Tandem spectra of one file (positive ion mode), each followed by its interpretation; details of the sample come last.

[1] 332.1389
[133.8356, 5] [150.0520, 6] [187.0616, 7] [200.0469, 7] [204.0639, 9](C11H10NO3+) [205.0738, 6] [214.0408, 10](C11H5FN3O+) [217.0366, 11] [218.0427, 8] [219.0484, 6] [230.0844, 9] [231.0541, 62](C12H8FN2O2+) [231.0889, 11] [232.0578, 11] [233.0041, 10] [233.0534, 7] [239.0712, 20](C15H11O3+) [245.1061, 26] [246.0160, 26] [249.0660, 6](C12H10FN2O3+) [260.0253, 10] [274.0461, 13] [288.1500, 15](C16H19FN3O+) [289.1539, 6] [294.1229, 14] [314.1284, 100](C17H17FN3O2+) [315.1322, 18] [332.1389, 66](C17H19FN3O3+ precursor)
Identity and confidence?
Likely formula C17H18FN3O3 ([M+H]+, ion C17H19FN3O3+). Likely class: Quinolines and derivatives. RT = 4.8 min

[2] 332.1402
[95.0853, 10](C7H11+) [105.0691, 13] [118.9260, 9] [136.0532, 9](C8H7FN+) [149.0222, 12](C8H5O3+) [187.9528, 10] [195.9392, 11] [202.0538, 12] [202.7762, 13] [203.0662, 11] [204.1059, 9] [205.0770, 19](C11H10FN2O+) [211.9905, 11] [217.0433, 16] [226.0480, 9](C13H8NO3+) [231.0548, 67](C12H8FN2O2+) [231.0911, 15] [233.0744, 10] [245.1094, 31](C14H14FN2O+) [249.9296, 11] [288.1514, 18](C16H19FN3O+) [289.1536, 11] [294.1262, 16] [313.1391, 18] [314.1303, 100](C17H17FN3O2+) [315.1313, 32] [316.1053, 12](C16H15FN3O3+) [332.1403, 34](C17H19FN3O3+ precursor)
Best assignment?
Likely formula C17H18FN3O3 ([M+H]+, ion C17H19FN3O3+). Likely class: Quinolines and derivatives. RT = 5.2 min

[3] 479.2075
[167.0848, 10](C13H11+) [182.0954, 7](C13H12N+) [210.0893, 10] [211.1099, 15] [224.0814, 9](C12H15ClNO+) [238.1210, 100] [239.1232, 20] [250.1203, 4] [268.1318, 53](C17H18NO2+) [269.1366, 9] [432.1704, 4](C27H27ClNO2+) [449.1952, 13](C27H30ClN2O2+) [479.2072, 7](C28H32ClN2O3+ precursor)
Best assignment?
Likely formula C28H31ClN2O3 ([M+H]+, ion C28H32ClN2O3+). Likely class: Benzene and substituted derivatives. RT = 5.8 min

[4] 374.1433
[98.0820, 5] [113.1071, 75](C6H13N2+) [114.1072, 6] [120.9981, 4] [132.9403, 5] [138.0936, 5] [141.1369, 100](C8H17N2+) [142.1429, 6] [211.0393, 5] [214.0410, 4] [215.0480, 5] [232.9983, 4] [239.0748, 16] [240.0809, 7] [246.0118, 27](C13H9ClNS+) [247.0134, 15] [248.0064, 7] [272.0794, 5] [274.0450, 10](C15H13ClNS+) [276.0528, 4] [333.8611, 4] [372.1020, 4] [374.1412, 46](C20H25ClN3S+ precursor)
Identity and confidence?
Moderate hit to prochlorperazine, CN1CCN(CCCN2c3ccccc3Sc3ccc(Cl)cc32)CC1; C20H24ClN3S as [M+H]+. The formula is firmer than the structure. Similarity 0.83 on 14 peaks. RT = 5.9 min

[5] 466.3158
[133.0999, 7](C10H13+) [145.0994, 9](C11H13+) [147.1149, 7](C11H15+) [157.0993, 9](C12H13+) [158.0797, 22](C7H12NO3+ (*C(C)CCC(=O)NCC(=O)O)) [159.1158, 12](C12H15+) [161.1312, 8](C12H17+) [171.1155, 7](C13H15+) [185.1314, 9](C14H17+) [199.1469, 19](C15H19+) [209.1310, 28](C16H17+) [211.1463, 12](C16H19+) [213.1625, 26](C16H21+) [223.1475, 7](C17H19+) [225.1623, 12](C17H21+) [227.1419, 35](C16H19O+) [227.1777, 15](C17H23+) [229.1572, 8](C16H21O+) [241.1580, 7](C17H21O+) [241.1936, 8](C18H25+) [295.2405, 8] [319.2408, 43](C24H31+) [320.2433, 11] [337.2518, 78](C24H33O+) [338.2547, 20] [412.2835, 100](C26H38NO3+) [413.2867, 24] [430.2919, 8]
What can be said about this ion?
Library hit: glycocholic acid; C26H43NO6; [M+H]+; CC(CCC(=O)NCC(=O)O)C1CCC2C3C(O)CC4CC(O)CCC4(C)C3CC(O)C12C. RT = 6.2 min

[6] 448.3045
[133.0996, 15](C10H13+) [143.0815, 14] [157.1012, 21](C12H13+) [159.1191, 15] [161.1317, 18](C12H17+) [173.1290, 16] [185.1311, 24](C14H17+) [197.1394, 15] [199.1454, 26](C15H19+) [209.1314, 30](C16H17+) [211.1486, 35](C16H19+) [213.1620, 17](C16H21+) [215.1777, 18](C16H23+) [225.1624, 15](C17H21+) [227.1403, 51](C16H19O+) [227.1766, 18](C17H23+) [229.1616, 18] [241.1940, 27](C18H25+) [265.1891, 17] [295.2391, 20](C22H31+) [301.0280, 14] [309.2577, 20](C23H33+) [319.2386, 61](C24H31+) [320.2426, 22] [337.2519, 62](C24H33O+) [338.2531, 19] [412.2844, 100](C26H38NO3+) [413.2876, 22]
Identity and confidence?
The ion is C26H42NO5+. Likely class: Steroids and steroid derivatives. RT = 6.2 min

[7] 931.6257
[129.1006, 5] [158.0799, 4](C7H12NO3+) [319.2412, 5](C24H31+) [337.2506, 20](C24H33O+) [338.2533, 7] [412.2839, 100] [413.2867, 27] [414.2917, 5] [430.2939, 71](C26H40NO4+) [431.2968, 22] [448.3049, 25](C26H42NO5+) [449.3056, 7] [466.3142, 29](C26H44NO6+) [467.3156, 9]
What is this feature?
The ion is C52H87N2O12+. Likely class: Steroids and steroid derivatives. RT = 6.2 min.
Chance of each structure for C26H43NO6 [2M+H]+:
  glycocholic acid, CC(CCC(=O)NCC(=O)O)C1CCC2C3C(O)CC4CC(O)CCC4(C)C3CC(O)C12C (30%)
  not listed (70%)

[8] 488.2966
[93.0700, 2](C7H9+) [123.0821, 2] [124.1009, 2] [127.9638, 2] [147.1208, 2] [159.1156, 2](C12H15+) [189.1201, 2] [201.1218, 3](C12H18NaO+) [209.1273, 4] [210.1441, 2](C10H21NNaO2+) [213.1613, 4] [223.1472, 2](C17H19+) [227.1749, 2] [301.0292, 3] [319.2363, 2] [320.2393, 3](C16H34NO5+) [337.2560, 3](C17H37O6+) [339.2523, 2](C20H35O4+) [412.2851, 8](C26H38NO3+) [413.2656, 12] [414.2740, 3] [430.2952, 2](C26H40NO4+) [452.2831, 2] [470.2857, 14](C26H41NNaO5+) [471.2876, 2] [481.2481, 2] [486.2545, 2] [488.2957, 100](C26H43NNaO6+ precursor)
Which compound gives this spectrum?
[M+Na]+ of C26H43NO6: glycocholic acid, CC(CCC(=O)NCC(=O)O)C1CCC2C3C(O)CC4CC(O)CCC4(C)C3CC(O)C12C, or an isomer much like it. Likely class: Steroids and steroid derivatives. RT = 6.2 min.
Chance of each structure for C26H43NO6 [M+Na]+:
  glycocholic acid, CC(CCC(=O)NCC(=O)O)C1CCC2C3C(O)CC4CC(O)CCC4(C)C3CC(O)C12C (48%)
  CC(CCC(=O)NCC(=O)O)C1CCC2C3(O)CCC4CC(O)CCC4(C)C3CC(O)C12C (10%)
  not listed (42%)

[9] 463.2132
[117.0692, 5](C9H9+) [149.1316, 4](C11H17+) [158.0802, 4] [159.1148, 6](C12H15+) [171.1151, 4](C13H15+) [195.1160, 5](C15H15+) [196.1107, 16] [199.1460, 6](C15H19+) [209.1317, 5](C16H17+) [211.1448, 5] [213.1617, 6](C16H21+) [215.1764, 6](C16H23+) [223.1496, 5] [224.1042, 5](C15H14NO+ (*C(C(=O)NC)(c1ccccc1)c1ccccc1)) [227.1419, 7](C16H19O+) [227.1796, 9](C17H23+) [229.1562, 4](C16H21O+) [243.1729, 5](C17H23O+) [252.1366, 100](C17H18NO+ (*CCC(C(=O)NC)(c1ccccc1)c1ccccc1)) [253.1405, 19] [254.1428, 5] [265.2022, 4] [293.2266, 4](C22H29+) [319.2431, 11](C24H31+) [337.2502, 20] [412.2809, 15] [463.2129, 6](C28H32ClN2O2+ precursor)
Which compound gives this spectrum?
Best structure, with high confidence: desmethyl loperamide, CNC(=O)C(CCN1CCC(O)(c2ccc(Cl)cc2)CC1)(c1ccccc1)c1ccccc1 (C28H31ClN2O2, [M+H]+). Likely class: Benzene and substituted derivatives. RT = 6.4 min.
Chance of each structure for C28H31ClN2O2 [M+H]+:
  desmethyl loperamide, CNC(=O)C(CCN1CCC(O)(c2ccc(Cl)cc2)CC1)(c1ccccc1)c1ccccc1 (93%)
  not listed (7%)

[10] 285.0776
[117.0562, 6] [118.0640, 6](C8H8N+) [125.0143, 4](C7H6Cl+) [143.0609, 7] [147.0686, 5] [154.0403, 52](C8H9ClN+) [156.0378, 13] [165.0681, 5](C13H9+) [167.0130, 5] [172.0641, 6] [179.0364, 10](C9H8ClN2+) [180.0211, 4](C9H7ClNO+) [182.0353, 7](C9H9ClNO+) [193.0872, 74] [194.0911, 12] [221.1066, 9](C15H13N2+) [222.1143, 42] [223.1170, 8] [227.0472, 8] [228.0556, 30](C14H11ClN+) [230.0536, 7] [241.0514, 13](C14H10ClN2+) [242.0553, 5] [243.0482, 6] [257.0825, 34](C15H14ClN2+) [258.0857, 5] [259.0799, 10] [285.0778, 100](C16H14ClN2O+ precursor)
What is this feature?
Likely formula C16H13ClN2O ([M+H]+, ion C16H14ClN2O+). Likely class: Benzodiazepines. RT = 6.5 min

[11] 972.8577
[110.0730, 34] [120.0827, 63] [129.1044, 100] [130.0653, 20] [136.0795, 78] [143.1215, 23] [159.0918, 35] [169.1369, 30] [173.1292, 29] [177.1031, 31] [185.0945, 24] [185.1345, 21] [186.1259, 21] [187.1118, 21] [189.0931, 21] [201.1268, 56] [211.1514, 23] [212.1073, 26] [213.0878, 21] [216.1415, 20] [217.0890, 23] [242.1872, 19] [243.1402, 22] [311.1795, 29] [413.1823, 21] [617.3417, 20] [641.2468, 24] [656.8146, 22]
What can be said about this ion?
Unassigned. RT = 6.7 min

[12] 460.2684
[53.0308, 5] [107.0849, 16](C8H11+) [108.0894, 6] [111.0477, 5] [117.0708, 5](C9H9+) [119.0846, 100](C9H11+) [119.1185, 5] [120.0878, 18] [130.0546, 6] [133.0649, 15](C9H9O+) [135.0803, 29](C9H11O+) [136.0806, 10] [138.0914, 5](C8H12NO+) [140.9819, 5] [147.0588, 5] [152.0532, 8](C4H10NO5+) [157.1029, 6] [165.0947, 7] [170.9930, 5] [191.0469, 7] [213.8344, 6] [227.8828, 6] [248.9082, 5] [263.9458, 7] [281.1914, 6](C13H29O6+) [292.1190, 5](C15H18NO5+) [322.8788, 5] [323.1039, 6]
What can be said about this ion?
The ion is C26H38NO6+. RT = 7.8 min

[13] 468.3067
[104.1059, 16](C5H14NO+) [124.9994, 9](C2H6O4P+) [184.0725, 100] [185.0752, 9] [285.2401, 5](C17H33O3+) [468.3081, 11](C22H47NO7P+ precursor)
Annotation?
Fragments are those of a lysophosphatidylcholine. Mass fits LPC 14:0, C22H46NO7P, as [M+H]+. RT = 7.9 min

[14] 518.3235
[104.1057, 17](C5H14NO+) [124.9988, 9](C2H6O4P+) [184.0722, 100](C5H15NO4P+) [185.0772, 6] [258.1071, 5](C8H21NO6P+) [518.3226, 14](C26H49NO7P+ precursor)
What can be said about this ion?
LPC 18:3, C26H48NO7P, [M+H]+; lysophosphatidylcholine by its class-specific fragments. RT = 8.1 min

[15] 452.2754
[95.0849, 5](C7H11+) [97.1037, 4] [101.0949, 5](C6H13O+) [104.1058, 7] [111.0804, 4](C7H11O+) [111.1174, 5](C8H15+) [112.9984, 4](CH6O4P+) [121.0990, 8](C9H13+) [136.0712, 4] [137.1260, 5] [142.0247, 5](C2H9NO4P+) [151.0401, 4] [162.9943, 6] [173.0292, 4] [199.1149, 5] [213.9769, 4] [219.2097, 7](C16H27+) [237.2249, 7] [280.2619, 18](C18H34NO+) [281.2682, 4] [311.2567, 100](C19H35O3+) [312.2592, 29] [313.2585, 5] [314.1658, 4] [319.9174, 4] [341.2886, 4] [415.1943, 4]
Best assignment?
Lipid: LPE 16:1 (C21H42NO7P, [M+H]+). RT = 8.1 min

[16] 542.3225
[104.1064, 18](C5H14NO+) [124.9986, 9](C2H6O4P+) [181.0267, 5] [184.0722, 100](C5H15NO4P+) [185.0727, 9] [258.1072, 7](C8H21NO6P+) [481.2297, 5] [524.3116, 5](C28H47NO6P+) [542.3218, 12](C28H49NO7P+ precursor)
Identity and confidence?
LPC 20:5, C28H48NO7P, [M+H]+; lysophosphatidylcholine by its class-specific fragments. RT = 8.2 min

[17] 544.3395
[104.1063, 18](C5H14NO+) [124.9987, 7](C2H6O4P+) [184.0725, 100] [185.0754, 6] [483.2469, 6] [526.3287, 4](C28H49NO6P+) [544.3387, 13](C28H51NO7P+ precursor)
What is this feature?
Level 3: LPC 20:4 | C28H50NO7P | [M+H]+. Double-bond position and branching are not determined. RT = 8.5 min

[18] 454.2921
[95.0842, 4](C7H11+) [123.1176, 4](C9H15+) [239.2328, 5](C16H31O+) [257.2447, 17](C16H33O2+) [282.2806, 7] [313.2723, 100](C19H37O3+) [314.2757, 15]
Which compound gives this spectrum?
Level 3: LPE 16:0 | C21H44NO7P | [M+H]+. RT = 8.5 min

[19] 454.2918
[155.0095, 6](C3H8O5P+) [239.2353, 4](C16H31O+) [282.2774, 17](C18H36NO+) [313.2719, 100](C19H37O3+) [314.2758, 20]
What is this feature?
[M+H]+ of LPE 16:0, C21H44NO7P (rule-based lipid annotation). RT = 8.6 min

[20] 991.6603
[104.1050, 9](C5H14NO+) [184.0703, 23](C5H15NO4P+) [478.3221, 4] [496.3340, 100] [497.3358, 25] [498.3378, 4] [991.6620, 13](C48H101N2O14P2+ precursor)
What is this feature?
The ion is C48H101N2O14P2+. Likely class: Glycerophospholipids. RT = 8.7 min

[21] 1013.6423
[104.1049, 32](C5H14NO+) [184.0699, 8] [459.2417, 33] [460.2444, 7] [496.3329, 20] [518.3145, 100] [519.3174, 30] [520.3311, 16] [521.3333, 4] [1013.6428, 14](C48H100N2NaO14P2+ precursor)
What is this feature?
The ion is C48H100N2NaO14P2+. Likely class: Glycerophospholipids. RT = 8.7 min

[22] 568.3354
[86.9102, 5] [104.1054, 38](C5H14NO+) [107.0857, 9](C8H11+) [115.0553, 5] [122.0631, 5] [124.9979, 7] [146.9796, 19](C2H5NaO4P+) [148.9826, 5] [175.1430, 5] [176.0887, 6](C7H14NO4+) [176.9908, 8](C3H7NaO5P+) [184.0722, 100] [185.0707, 6] [187.1095, 6] [195.0044, 5] [204.0992, 5] [243.0004, 7] [245.1650, 5] [363.2845, 7] [364.2917, 6] [386.2749, 6] [478.2786, 8] [496.3323, 5](C24H51NO7P+) [508.8263, 5] [509.2618, 66](C25H43NaO7P+) [510.2685, 15] [511.2682, 11] [568.3386, 19](C28H52NNaO7P+ precursor)
Best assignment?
The ion is C28H52NNaO7P+. Likely class: Glycerophospholipids. Another ion of the same compound would help confirm this. RT = 8.8 min

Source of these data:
Source: Homo sapiens
Instrument: maXis
Material: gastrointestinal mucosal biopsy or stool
Method: aqueous extract, maXis
Project: Human dataset
